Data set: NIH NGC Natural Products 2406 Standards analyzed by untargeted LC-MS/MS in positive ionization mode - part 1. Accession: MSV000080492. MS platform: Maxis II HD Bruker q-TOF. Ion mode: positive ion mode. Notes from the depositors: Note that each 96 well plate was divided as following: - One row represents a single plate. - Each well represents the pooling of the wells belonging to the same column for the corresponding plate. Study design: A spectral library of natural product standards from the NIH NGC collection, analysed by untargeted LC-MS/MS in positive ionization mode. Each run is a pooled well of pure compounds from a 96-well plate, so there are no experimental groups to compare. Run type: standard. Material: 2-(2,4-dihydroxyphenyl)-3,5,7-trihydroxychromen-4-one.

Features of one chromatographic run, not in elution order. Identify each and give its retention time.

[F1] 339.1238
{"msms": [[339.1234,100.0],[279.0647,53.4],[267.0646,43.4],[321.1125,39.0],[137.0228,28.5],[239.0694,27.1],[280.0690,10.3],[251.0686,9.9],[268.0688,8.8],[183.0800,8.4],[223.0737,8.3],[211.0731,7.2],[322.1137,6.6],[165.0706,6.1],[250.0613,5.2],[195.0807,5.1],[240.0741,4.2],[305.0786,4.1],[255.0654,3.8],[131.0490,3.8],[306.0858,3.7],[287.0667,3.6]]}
Likely formula C20H18O5 ([M+H]+, ion C20H19O5+). Likely class: Isoflavonoids. Retention 2.85 min.
Ranked candidates for C20H18O5 [M+H]+: CC(C)(O)C1Cc2cc(-c3coc4cc(O)ccc4c3=O)ccc2O1, p=0.17; CC1(C)Oc2ccc(-c3coc4cc(O)ccc4c3=O)cc2CC1O, p=0.08; something else, p=0.75
Peaks: m/z 131.0490 C9H7O+; m/z 137.0228 C7H5O3+; m/z 165.0706 C13H9+ (C7H10O5 lost); m/z 183.0800 C13H11O+ (C7H8O4 lost); m/z 195.0807 C14H11O+ (C6H8O4 lost); m/z 223.0737 C15H11O2+ (C5H8O3 lost); m/z 239.0694 C15H11O3+ (C5H8O2 lost); m/z 251.0686 C16H11O3+ (C4H8O2 lost); m/z 255.0654 C15H11O4+ (C5H8O lost); m/z 267.0646 C16H11O4+ (C4H8O lost); m/z 279.0647 C17H11O4+ (C3H8O lost); m/z 305.0786 C19H13O4+ (CH6O lost); m/z 321.1125 C20H17O4+ (H2O lost); m/z 339.1234 C20H19O5+ precursor

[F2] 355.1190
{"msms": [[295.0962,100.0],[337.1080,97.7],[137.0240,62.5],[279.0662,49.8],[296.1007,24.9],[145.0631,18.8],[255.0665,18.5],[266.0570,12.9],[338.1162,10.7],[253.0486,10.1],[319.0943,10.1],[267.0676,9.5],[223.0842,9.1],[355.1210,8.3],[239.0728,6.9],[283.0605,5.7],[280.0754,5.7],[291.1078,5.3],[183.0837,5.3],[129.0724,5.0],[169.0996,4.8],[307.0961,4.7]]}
Likely formula C20H18O6 ([M+H]+, ion C20H19O6+). Likely class: Isoflavonoids. Retention 2.67 min.
Ranked candidates for C20H18O6 [M+H]+: CC1(C)Oc2ccc(-c3coc4cc(O)ccc4c3=O)cc2C(O)C1O, p=0.48; something else, p=0.52
Peaks: m/z 137.0240 C7H5O3+; m/z 169.0996 C13H13+ (C7H6O6 lost); m/z 239.0728 C15H11O3+ (C5H8O3 lost); m/z 253.0486 C15H9O4+ (C5H10O2 lost); m/z 255.0665 C15H11O4+ (C5H8O2 lost); m/z 267.0676 C16H11O4+ (C4H8O2 lost); m/z 279.0662 C17H11O4+ (C3H8O2 lost); m/z 283.0605 C16H11O5+ (C4H8O lost); m/z 295.0962 C18H15O4+ (C2H4O2 lost); m/z 307.0961 C19H15O4+ (CH4O2 lost); m/z 319.0943 C20H15O4+ (2 H2O lost); m/z 337.1080 C20H17O5+ (H2O lost); m/z 355.1210 C20H19O6+ precursor

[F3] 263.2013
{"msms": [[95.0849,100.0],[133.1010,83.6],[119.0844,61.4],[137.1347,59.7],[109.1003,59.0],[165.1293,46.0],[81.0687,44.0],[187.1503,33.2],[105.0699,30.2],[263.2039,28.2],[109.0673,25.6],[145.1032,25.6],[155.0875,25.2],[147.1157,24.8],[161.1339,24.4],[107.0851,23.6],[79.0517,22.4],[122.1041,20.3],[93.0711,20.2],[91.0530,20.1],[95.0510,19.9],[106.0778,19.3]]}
Ion formula C17H27O2+; adduct and structure open. Retention 3.34 min.
Ranked candidates for C17H26O2 [M+H]+: Vetiveryl acetate, CC(=O)OC1C=C(C)C2CC(=C(C)C)CC2C(C)C1, p=0.11; something else, p=0.89
Peaks: m/z 81.0687 C6H9+ (C11H18O2 lost); m/z 91.0530 C7H7+ (C10H20O2 lost); m/z 93.0711 C7H9+ (C10H18O2 lost); m/z 95.0510 C6H7O+ (C11H20O lost); m/z 95.0849 C7H11+ (C10H16O2 lost); m/z 105.0699 C8H9+ (C9H18O2 lost); m/z 107.0851 C8H11+ (C9H16O2 lost); m/z 109.1003 C8H13+ (C9H14O2 lost); m/z 119.0844 C9H11+ (C8H16O2 lost); m/z 133.1010 C10H13+ (C7H14O2 lost); m/z 137.1347 C10H17+ (C7H10O2 lost); m/z 145.1032 C11H13+ (C6H14O2 lost); m/z 147.1157 C11H15+ (C6H12O2 lost); m/z 161.1339 C12H17+ (C5H10O2 lost); m/z 165.1293 C11H17O+ (C6H10O lost); m/z 187.1503 C14H19+ (C3H8O2 lost); m/z 263.2039 C17H27O2+ precursor

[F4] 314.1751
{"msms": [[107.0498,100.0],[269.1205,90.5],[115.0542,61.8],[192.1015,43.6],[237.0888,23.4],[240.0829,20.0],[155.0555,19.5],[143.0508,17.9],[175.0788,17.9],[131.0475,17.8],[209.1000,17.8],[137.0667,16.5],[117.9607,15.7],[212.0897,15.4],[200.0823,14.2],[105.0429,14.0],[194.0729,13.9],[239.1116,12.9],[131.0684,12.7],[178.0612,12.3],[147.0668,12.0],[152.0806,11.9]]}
Ion formula C19H24NO3+; adduct and structure open. Retention 2.04 min.
Peaks: m/z 107.0498 C7H7O+; m/z 115.0542 C9H7+ (C10H17NO3 lost); m/z 143.0508 C10H7O+ (C9H17NO2 lost); m/z 192.1015 C11H14NO2+ (C8H10O lost); m/z 269.1205 C17H17O3+ (C2H7N lost)

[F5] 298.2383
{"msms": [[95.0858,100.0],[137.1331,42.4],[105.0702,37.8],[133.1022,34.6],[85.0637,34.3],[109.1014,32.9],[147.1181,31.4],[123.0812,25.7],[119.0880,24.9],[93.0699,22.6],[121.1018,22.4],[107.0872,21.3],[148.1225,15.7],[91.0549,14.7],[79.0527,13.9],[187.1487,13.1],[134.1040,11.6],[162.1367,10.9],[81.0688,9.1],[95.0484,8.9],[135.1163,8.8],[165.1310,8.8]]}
Likely formula C17H28O3 ([M+NH4]+, ion C17H32NO3+). Retention 3.38 min.
Peaks: m/z 79.0527 C6H7+; m/z 81.0688 C6H9+; m/z 85.0637 C5H9O+; m/z 91.0549 C7H7+; m/z 93.0699 C7H9+; m/z 95.0484 C6H7O+; m/z 95.0858 C7H11+; m/z 105.0702 C8H9+ (C9H23NO3 lost); m/z 107.0872 C8H11+ (C9H21NO3 lost); m/z 109.1014 C8H13+ (C9H19NO3 lost); m/z 121.1018 C9H13+ (C8H19NO3 lost); m/z 123.0812 C8H11O+ (C9H21NO2 lost); m/z 133.1022 C10H13+ (C7H19NO3 lost); m/z 135.1163 C10H15+ (C7H17NO3 lost); m/z 137.1331 C10H17+ (C7H15NO3 lost); m/z 147.1181 C11H15+ (C6H17NO3 lost); m/z 187.1487 C14H19+ (C3H13NO3 lost)

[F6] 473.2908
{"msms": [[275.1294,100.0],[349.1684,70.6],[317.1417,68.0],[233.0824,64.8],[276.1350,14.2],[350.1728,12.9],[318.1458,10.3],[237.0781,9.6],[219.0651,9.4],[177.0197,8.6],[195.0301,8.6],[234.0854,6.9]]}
Likely formula C28H40O6 ([M+H]+, ion C28H41O6+). Retention 4.35 min.
Peaks: m/z 177.0197 C9H5O4+; m/z 195.0301 C9H7O5+; m/z 219.0651 C12H11O4+; m/z 233.0824 C13H13O4+; m/z 237.0781 C12H13O5+; m/z 275.1294 C16H19O4+ (C12H22O2 lost); m/z 317.1417 C18H21O5+ (C10H20O lost); m/z 349.1684 C19H25O6+ (C9H16 lost)

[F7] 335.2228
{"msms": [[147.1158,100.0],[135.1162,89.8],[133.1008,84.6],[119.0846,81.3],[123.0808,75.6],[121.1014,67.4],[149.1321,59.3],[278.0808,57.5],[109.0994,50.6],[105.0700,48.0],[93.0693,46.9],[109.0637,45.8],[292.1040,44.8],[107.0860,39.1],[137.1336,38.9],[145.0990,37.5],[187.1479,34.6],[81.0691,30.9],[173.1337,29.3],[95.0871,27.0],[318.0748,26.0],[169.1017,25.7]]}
Ion formula C20H31O4+; adduct and structure open. Retention 3.04 min.
Peaks: m/z 81.0691 C6H9+; m/z 93.0693 C7H9+; m/z 95.0871 C7H11+; m/z 105.0700 C8H9+; m/z 107.0860 C8H11+; m/z 109.0637 C7H9O+; m/z 119.0846 C9H11+; m/z 121.1014 C9H13+; m/z 123.0808 C8H11O+; m/z 133.1008 C10H13+; m/z 135.1162 C10H15+; m/z 137.1336 C10H17+ (C10H14O4 lost); m/z 147.1158 C11H15+ (C9H16O4 lost); m/z 149.1321 C11H17+ (C9H14O4 lost); m/z 169.1017 C13H13+ (C7H18O4 lost); m/z 173.1337 C13H17+ (C7H14O4 lost); m/z 187.1479 C14H19+ (C6H12O4 lost)
